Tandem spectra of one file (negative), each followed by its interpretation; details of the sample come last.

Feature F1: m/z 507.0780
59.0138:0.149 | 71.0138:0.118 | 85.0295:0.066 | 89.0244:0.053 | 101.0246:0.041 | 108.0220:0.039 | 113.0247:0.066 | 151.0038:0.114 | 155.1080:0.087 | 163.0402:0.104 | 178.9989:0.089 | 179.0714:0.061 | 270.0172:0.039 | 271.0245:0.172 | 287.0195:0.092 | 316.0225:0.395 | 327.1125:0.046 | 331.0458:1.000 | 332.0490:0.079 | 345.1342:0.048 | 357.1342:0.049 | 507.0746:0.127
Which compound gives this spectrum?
Likely formula C22H20O14 ([M-H]-, ion C22H19O14-). Class: Flavonoids. CE 27.5.
Possible structures for C22H20O14 [M-H]- (probability): 0.10 COc1cc(-c2oc3cc(O)cc(O)c3c(=O)c2OC2OC(C(=O)O)C(O)C(O)C2O)cc(O)c1O (in silico); 0.05 COc1c(O)cc(-c2oc3cc(O)cc(O)c3c(=O)c2OC2OC(C(=O)O)C(O)C(O)C2O)cc1O; 0.85 not listed
Peaks: 507.0746 precursor; 331.0458 C16H11O8-; 316.0225 C15H8O8-•; 179.0714 C10H11O3-; 163.0402 C9H7O3-; 113.0247 C5H5O3-; 101.0246 C4H5O3-; 89.0244 C3H5O3-; 85.0295 C4H5O2-; 71.0138 C3H3O2-; 59.0138 C2H3O2-

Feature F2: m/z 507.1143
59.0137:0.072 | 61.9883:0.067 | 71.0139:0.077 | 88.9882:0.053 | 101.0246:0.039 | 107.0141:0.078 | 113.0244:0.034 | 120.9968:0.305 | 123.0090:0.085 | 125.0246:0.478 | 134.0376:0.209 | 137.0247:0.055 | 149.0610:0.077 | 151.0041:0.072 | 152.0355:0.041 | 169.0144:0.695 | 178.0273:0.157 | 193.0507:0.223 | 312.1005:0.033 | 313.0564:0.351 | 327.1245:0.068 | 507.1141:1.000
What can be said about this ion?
The ion is C23H23O13-. CE 27.5.
Peaks: 507.1141 precursor; 327.1245 C19H19O5-; 313.0564 C13H13O9-; 193.0507 C10H9O4-; 178.0273 C9H6O4-•; 169.0144 C7H5O5-; 149.0610 C9H9O2-; 137.0247 C7H5O3-; 134.0376 C8H6O2-•; 125.0246 C6H5O3-; 113.0244 C5H5O3-; 101.0246 C4H5O3-; 88.9882 C2HO4-; 71.0139 C3H3O2-; 59.0137 C2H3O2-

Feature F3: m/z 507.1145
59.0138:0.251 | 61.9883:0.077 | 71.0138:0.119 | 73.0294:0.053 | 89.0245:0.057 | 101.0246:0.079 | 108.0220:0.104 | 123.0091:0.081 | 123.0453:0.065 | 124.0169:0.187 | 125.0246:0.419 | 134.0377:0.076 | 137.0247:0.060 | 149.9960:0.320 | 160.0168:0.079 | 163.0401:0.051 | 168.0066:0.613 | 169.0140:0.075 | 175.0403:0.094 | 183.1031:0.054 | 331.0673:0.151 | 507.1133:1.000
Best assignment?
The ion is C23H23O13-. CE 27.5.
Peaks: 507.1133 precursor; 331.0673 C13H15O10-; 183.1031 C10H15O3-; 175.0403 C10H7O3-; 169.0140 C7H5O5-; 168.0066 C7H4O5-•; 163.0401 C9H7O3-; 137.0247 C7H5O3-; 134.0377 C8H6O2-•; 125.0246 C6H5O3-; 124.0169 C6H4O3-•; 123.0453 C7H7O2-; 108.0220 C6H4O2-•; 101.0246 C4H5O3-; 89.0245 C3H5O3-; 73.0294 C3H5O2-; 71.0138 C3H3O2-; 59.0138 C2H3O2-

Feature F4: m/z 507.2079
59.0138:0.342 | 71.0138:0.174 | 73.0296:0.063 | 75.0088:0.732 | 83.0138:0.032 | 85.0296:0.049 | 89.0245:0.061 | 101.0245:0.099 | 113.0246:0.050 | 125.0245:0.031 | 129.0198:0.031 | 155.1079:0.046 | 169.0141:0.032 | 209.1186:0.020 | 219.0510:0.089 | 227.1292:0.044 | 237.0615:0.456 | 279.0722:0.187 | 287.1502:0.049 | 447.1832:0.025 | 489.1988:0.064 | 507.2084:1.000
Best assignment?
Ion formula probably C22H35O13-. CE 27.5.
Peaks: 507.2084 precursor; 489.1988 C22H33O12- (H2O lost); 287.1502 C14H23O6-; 279.0722 C10H15O9-; 237.0615 C8H13O8-; 227.1292 C12H19O4-; 219.0510 C8H11O7-; 169.0141 C7H5O5-; 155.1079 C9H15O2-; 129.0198 C5H5O4-; 125.0245 C6H5O3-; 113.0246 C5H5O3-; 101.0245 C4H5O3-; 89.0245 C3H5O3-; 85.0296 C4H5O2-; 83.0138 C4H3O2-; 75.0088 C2H3O3-; 73.0296 C3H5O2-; 71.0138 C3H3O2-; 59.0138 C2H3O2-

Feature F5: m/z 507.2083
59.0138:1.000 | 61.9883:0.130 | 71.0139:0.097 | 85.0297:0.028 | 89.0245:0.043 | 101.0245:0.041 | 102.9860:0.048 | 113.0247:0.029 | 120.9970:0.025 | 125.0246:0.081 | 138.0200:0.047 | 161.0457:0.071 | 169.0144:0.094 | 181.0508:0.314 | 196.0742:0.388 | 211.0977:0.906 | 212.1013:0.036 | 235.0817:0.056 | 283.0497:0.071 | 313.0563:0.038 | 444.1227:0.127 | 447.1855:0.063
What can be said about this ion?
The ion is C22H35O13-. CE 27.5.
Peaks: 235.0817 C9H15O7-; 211.0977 C11H15O4-; 196.0742 C10H12O4-•; 181.0508 C9H9O4-; 169.0144 C7H5O5-; 161.0457 C6H9O5-; 125.0246 C6H5O3-; 101.0245 C4H5O3-; 89.0245 C3H5O3-; 71.0139 C3H3O2-; 59.0138 C2H3O2-

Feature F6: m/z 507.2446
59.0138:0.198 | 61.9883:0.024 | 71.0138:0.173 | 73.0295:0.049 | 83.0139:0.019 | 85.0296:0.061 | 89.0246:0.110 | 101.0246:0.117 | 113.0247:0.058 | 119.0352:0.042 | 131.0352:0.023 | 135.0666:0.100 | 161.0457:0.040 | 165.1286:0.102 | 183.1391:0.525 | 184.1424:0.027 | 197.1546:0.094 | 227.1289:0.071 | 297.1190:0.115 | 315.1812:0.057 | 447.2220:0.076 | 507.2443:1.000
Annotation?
The ion is C23H39O12-. CE 27.5.
Peaks: 507.2443 precursor; 315.1812 C16H27O6-; 297.1190 C11H21O9-; 227.1289 C12H19O4-; 197.1546 C12H21O2-; 183.1391 C11H19O2-; 165.1286 C11H17O-; 161.0457 C6H9O5-; 135.0666 C5H11O4-; 131.0352 C5H7O4-; 119.0352 C4H7O4-; 113.0247 C5H5O3-; 101.0246 C4H5O3-; 89.0246 C3H5O3-; 85.0296 C4H5O2-; 73.0295 C3H5O2-; 71.0138 C3H3O2-; 59.0138 C2H3O2-

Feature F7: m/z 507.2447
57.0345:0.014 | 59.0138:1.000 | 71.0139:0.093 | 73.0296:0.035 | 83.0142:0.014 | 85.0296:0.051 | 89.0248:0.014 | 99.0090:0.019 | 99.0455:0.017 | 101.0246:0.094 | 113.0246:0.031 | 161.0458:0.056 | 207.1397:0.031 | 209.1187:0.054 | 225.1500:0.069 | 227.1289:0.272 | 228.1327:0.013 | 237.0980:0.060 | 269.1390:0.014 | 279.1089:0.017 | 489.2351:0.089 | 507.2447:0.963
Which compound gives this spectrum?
Likely formula C23H40O12 ([M-H]-, ion C23H39O12-). CE 27.5.
Peaks: 507.2447 precursor; 489.2351 C23H37O11- (H2O lost); 237.0980 C9H17O7-; 227.1289 C12H19O4-; 225.1500 C13H21O3-; 209.1187 C12H17O3-; 161.0458 C6H9O5-; 101.0246 C4H5O3-; 85.0296 C4H5O2-; 71.0139 C3H3O2-; 59.0138 C2H3O2-

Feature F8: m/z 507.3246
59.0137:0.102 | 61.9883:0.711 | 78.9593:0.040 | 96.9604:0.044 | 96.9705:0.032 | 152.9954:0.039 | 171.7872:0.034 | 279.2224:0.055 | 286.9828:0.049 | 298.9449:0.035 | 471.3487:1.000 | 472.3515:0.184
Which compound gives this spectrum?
The ion is C30H48ClO4-. CE 27.5.
Peaks: 471.3487 C30H47O4- (HCl lost); 78.9593 CClO2-; 59.0137 C2H3O2-

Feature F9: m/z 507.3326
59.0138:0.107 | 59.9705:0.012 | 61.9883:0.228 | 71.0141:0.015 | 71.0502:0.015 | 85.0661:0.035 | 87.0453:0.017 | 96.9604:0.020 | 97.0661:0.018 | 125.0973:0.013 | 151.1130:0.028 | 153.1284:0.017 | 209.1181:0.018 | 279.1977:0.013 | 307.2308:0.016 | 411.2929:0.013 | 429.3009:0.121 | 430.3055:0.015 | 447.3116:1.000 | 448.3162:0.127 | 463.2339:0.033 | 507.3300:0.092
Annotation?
The ion is C29H47O7-. CE 27.5.
Peaks: 507.3300 precursor; 447.3116 C27H43O5- (C2H4O2 lost); 429.3009 C27H41O4- (C2H6O3 lost); 59.0138 C2H3O2-

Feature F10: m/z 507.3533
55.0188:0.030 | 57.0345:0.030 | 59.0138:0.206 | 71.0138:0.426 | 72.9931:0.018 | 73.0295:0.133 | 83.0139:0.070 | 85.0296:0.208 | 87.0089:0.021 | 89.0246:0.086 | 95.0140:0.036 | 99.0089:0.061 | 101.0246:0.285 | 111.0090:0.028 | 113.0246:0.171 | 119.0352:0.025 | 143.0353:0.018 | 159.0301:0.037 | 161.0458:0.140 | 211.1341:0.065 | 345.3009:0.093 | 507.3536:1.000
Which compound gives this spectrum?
The ion is C26H51O9-. CE 27.5.
Peaks: 507.3536 precursor; 345.3009 C20H41O4-; 211.1341 C12H19O3-; 161.0458 C6H9O5-; 159.0301 C6H7O5-; 143.0353 C6H7O4-; 119.0352 C4H7O4-; 113.0246 C5H5O3-; 111.0090 C5H3O3-; 101.0246 C4H5O3-; 99.0089 C4H3O3-; 95.0140 C5H3O2-; 89.0246 C3H5O3-; 87.0089 C3H3O3-; 85.0296 C4H5O2-; 83.0139 C4H3O2-; 73.0295 C3H5O2-; 72.9931 C2HO3-; 71.0138 C3H3O2-; 59.0138 C2H3O2-; 57.0345 C3H5O-; 55.0188 C3H3O-

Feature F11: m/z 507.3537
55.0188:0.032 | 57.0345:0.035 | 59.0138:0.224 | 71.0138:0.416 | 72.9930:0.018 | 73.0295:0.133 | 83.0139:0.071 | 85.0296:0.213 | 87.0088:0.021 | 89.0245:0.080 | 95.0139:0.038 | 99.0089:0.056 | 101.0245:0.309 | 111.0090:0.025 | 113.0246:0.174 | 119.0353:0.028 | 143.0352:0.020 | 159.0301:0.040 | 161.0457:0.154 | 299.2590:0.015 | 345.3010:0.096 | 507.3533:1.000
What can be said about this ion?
The ion is C26H51O9-. CE 27.5.
Peaks: 507.3533 precursor; 345.3010 C20H41O4-; 161.0457 C6H9O5-; 159.0301 C6H7O5-; 143.0352 C6H7O4-; 119.0353 C4H7O4-; 113.0246 C5H5O3-; 111.0090 C5H3O3-; 101.0245 C4H5O3-; 99.0089 C4H3O3-; 95.0139 C5H3O2-; 89.0245 C3H5O3-; 87.0088 C3H3O3-; 85.0296 C4H5O2-; 83.0139 C4H3O2-; 73.0295 C3H5O2-; 72.9930 C2HO3-; 71.0138 C3H3O2-; 59.0138 C2H3O2-; 57.0345 C3H5O-; 55.0188 C3H3O-

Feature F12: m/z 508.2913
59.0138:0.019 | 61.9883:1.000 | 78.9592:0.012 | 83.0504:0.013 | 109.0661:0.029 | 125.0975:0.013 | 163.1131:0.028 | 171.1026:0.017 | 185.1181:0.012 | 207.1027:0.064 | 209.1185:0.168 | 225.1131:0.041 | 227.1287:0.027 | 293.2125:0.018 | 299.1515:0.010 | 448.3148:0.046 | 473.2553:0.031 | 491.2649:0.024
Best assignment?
Ion formula probably C27H42NO8-. CE 27.5.
Peaks: 225.1131 C12H17O4-; 209.1185 C12H17O3-; 207.1027 C12H15O3-

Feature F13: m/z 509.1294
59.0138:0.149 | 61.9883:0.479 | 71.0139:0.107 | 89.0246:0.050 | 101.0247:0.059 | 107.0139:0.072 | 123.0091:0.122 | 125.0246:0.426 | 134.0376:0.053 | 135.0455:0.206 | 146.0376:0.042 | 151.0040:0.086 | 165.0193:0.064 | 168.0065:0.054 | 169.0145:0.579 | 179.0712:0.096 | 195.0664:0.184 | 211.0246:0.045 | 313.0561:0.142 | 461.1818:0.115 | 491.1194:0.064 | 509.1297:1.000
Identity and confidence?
The ion is C23H25O13-. CE 27.5.
Peaks: 509.1297 precursor; 491.1194 C23H23O12- (H2O lost); 313.0561 C13H13O9-; 211.0246 C9H7O6-; 195.0664 C10H11O4-; 179.0712 C10H11O3-; 169.0145 C7H5O5-; 165.0193 C8H5O4-; 135.0455 C8H7O2-; 125.0246 C6H5O3-; 101.0247 C4H5O3-; 89.0246 C3H5O3-; 71.0139 C3H3O2-; 59.0138 C2H3O2-

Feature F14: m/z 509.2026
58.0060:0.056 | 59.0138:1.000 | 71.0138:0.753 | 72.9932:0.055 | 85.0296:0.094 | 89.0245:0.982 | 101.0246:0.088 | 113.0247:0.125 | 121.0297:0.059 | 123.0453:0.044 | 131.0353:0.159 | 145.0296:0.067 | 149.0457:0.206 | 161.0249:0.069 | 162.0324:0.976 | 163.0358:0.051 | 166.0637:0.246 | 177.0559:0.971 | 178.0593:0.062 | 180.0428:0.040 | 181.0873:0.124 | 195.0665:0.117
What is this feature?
Likely formula C25H34O11 ([M-H]-, ion C25H33O11-). Class: Lignan glycosides. CE 27.5.
Peaks: 195.0665 C10H11O4-; 181.0873 C10H13O3-; 177.0559 C10H9O3-; 166.0637 C9H10O3-•; 162.0324 C9H6O3-•; 161.0249 C9H5O3-; 149.0457 C5H9O5-; 145.0296 C9H5O2-; 131.0353 C5H7O4-; 123.0453 C7H7O2-; 121.0297 C7H5O2-; 113.0247 C5H5O3-; 101.0246 C4H5O3-; 89.0245 C3H5O3-; 85.0296 C4H5O2-; 72.9932 C2HO3-; 71.0138 C3H3O2-; 59.0138 C2H3O2-

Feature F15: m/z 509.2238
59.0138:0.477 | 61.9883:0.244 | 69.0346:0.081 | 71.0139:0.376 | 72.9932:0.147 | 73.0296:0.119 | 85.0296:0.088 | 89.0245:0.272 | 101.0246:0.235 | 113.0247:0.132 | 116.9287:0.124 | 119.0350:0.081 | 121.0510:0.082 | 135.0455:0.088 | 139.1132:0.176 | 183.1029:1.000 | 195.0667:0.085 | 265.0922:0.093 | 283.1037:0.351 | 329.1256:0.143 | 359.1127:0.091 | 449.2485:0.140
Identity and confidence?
The ion is C22H37O13-. CE 27.5.
Peaks: 329.1256 C15H21O8-; 283.1037 C10H19O9-; 265.0922 C10H17O8-; 195.0667 C10H11O4-; 183.1029 C10H15O3-; 139.1132 C9H15O-; 135.0455 C8H7O2-; 121.0510 C4H9O4-; 119.0350 C4H7O4-; 113.0247 C5H5O3-; 101.0246 C4H5O3-; 89.0245 C3H5O3-; 85.0296 C4H5O2-; 73.0296 C3H5O2-; 72.9932 C2HO3-; 71.0139 C3H3O2-; 69.0346 C4H5O-; 59.0138 C2H3O2-

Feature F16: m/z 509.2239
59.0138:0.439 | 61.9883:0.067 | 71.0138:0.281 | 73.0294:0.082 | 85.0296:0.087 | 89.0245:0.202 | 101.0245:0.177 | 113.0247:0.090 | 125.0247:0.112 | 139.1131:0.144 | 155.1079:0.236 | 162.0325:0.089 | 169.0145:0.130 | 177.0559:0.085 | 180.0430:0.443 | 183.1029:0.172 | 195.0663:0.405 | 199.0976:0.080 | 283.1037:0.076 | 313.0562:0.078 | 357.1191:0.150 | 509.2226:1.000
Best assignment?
Ion formula probably C22H37O13-. CE 27.5.
Peaks: 509.2226 precursor; 283.1037 C10H19O9-; 199.0976 C10H15O4-; 195.0663 C10H11O4-; 183.1029 C10H15O3-; 180.0430 C9H8O4-•; 177.0559 C10H9O3-; 169.0145 C7H5O5-; 162.0325 C9H6O3-•; 155.1079 C9H15O2-; 139.1131 C9H15O-; 125.0247 C6H5O3-; 113.0247 C5H5O3-; 101.0245 C4H5O3-; 89.0245 C3H5O3-; 85.0296 C4H5O2-; 73.0294 C3H5O2-; 71.0138 C3H3O2-; 59.0138 C2H3O2-

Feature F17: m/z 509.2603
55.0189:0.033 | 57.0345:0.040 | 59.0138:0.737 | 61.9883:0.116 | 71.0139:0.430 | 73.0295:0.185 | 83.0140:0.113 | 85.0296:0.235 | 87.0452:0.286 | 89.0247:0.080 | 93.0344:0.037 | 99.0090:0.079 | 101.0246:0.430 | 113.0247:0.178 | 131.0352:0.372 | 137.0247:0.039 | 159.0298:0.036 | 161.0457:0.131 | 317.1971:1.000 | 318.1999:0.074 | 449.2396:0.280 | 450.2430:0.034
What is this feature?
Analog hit: a known compound | CC1OC(OCC2OC(OCC3CCC4CC3C4(C)C)C(O)C(O)C2O)C(O)C(O)C1O | [M+HCOO]- | delta +2.0157 | +H2. 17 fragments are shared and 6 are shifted. Formula C22H40O10, [M+HCOO]-. The link is tentative. CE 27.5.
Peaks: 317.1971 C16H29O6-; 161.0457 C6H9O5-; 159.0298 C6H7O5-; 131.0352 C5H7O4-; 113.0247 C5H5O3-; 101.0246 C4H5O3-; 99.0090 C4H3O3-; 89.0247 C3H5O3-; 87.0452 C4H7O2-; 85.0296 C4H5O2-; 83.0140 C4H3O2-; 73.0295 C3H5O2-; 71.0139 C3H3O2-; 59.0138 C2H3O2-; 57.0345 C3H5O-; 55.0189 C3H3O-

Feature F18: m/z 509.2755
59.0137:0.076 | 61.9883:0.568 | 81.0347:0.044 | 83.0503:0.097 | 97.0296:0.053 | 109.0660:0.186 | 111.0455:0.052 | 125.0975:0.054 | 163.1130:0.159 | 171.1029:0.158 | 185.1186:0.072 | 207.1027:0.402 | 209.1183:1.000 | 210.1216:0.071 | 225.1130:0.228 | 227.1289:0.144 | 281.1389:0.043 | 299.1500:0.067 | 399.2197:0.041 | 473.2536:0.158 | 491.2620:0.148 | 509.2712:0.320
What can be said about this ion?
The ion is C27H41O9-. CE 27.5.
Peaks: 509.2712 precursor; 473.2536 C27H37O7- (2 H2O lost); 299.1500 C15H23O6-; 281.1389 C15H21O5-; 227.1289 C12H19O4-; 225.1130 C12H17O4-; 209.1183 C12H17O3-; 207.1027 C12H15O3-; 185.1186 C10H17O3-; 171.1029 C9H15O3-; 163.1130 C11H15O-; 125.0975 C8H13O-; 111.0455 C6H7O2-; 109.0660 C7H9O-; 97.0296 C5H5O2-; 83.0503 C5H7O-; 81.0347 C5H5O-; 59.0137 C2H3O2-

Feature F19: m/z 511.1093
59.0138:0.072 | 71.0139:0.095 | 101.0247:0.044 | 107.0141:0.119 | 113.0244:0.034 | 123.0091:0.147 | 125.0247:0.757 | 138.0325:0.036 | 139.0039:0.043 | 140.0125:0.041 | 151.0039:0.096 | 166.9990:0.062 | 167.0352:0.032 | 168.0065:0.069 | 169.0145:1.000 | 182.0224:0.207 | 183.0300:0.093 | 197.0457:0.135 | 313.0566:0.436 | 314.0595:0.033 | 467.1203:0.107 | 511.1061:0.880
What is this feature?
Unknown. CE 27.5.

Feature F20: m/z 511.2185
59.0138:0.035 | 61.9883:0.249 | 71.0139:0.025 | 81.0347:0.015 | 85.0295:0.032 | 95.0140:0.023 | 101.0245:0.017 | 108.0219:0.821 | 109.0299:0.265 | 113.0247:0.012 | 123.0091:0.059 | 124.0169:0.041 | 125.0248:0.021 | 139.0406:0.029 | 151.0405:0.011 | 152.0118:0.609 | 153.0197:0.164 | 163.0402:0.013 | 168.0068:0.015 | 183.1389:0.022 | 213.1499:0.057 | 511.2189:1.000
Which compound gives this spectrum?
The ion is C25H35O11-. CE 27.5.
Peaks: 511.2189 precursor; 213.1499 C12H21O3-; 153.0197 C7H5O4-; 152.0118 C7H4O4-•; 109.0299 C6H5O2-; 108.0219 C6H4O2-•; 59.0138 C2H3O2-

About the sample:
Source given for the study: Quercus aliena var. acutiserrata
Instrument: Q Exactive
Study: Reference metabolome of Quercus aliena var. acutiserrata, several tissues, redundant spectra removed
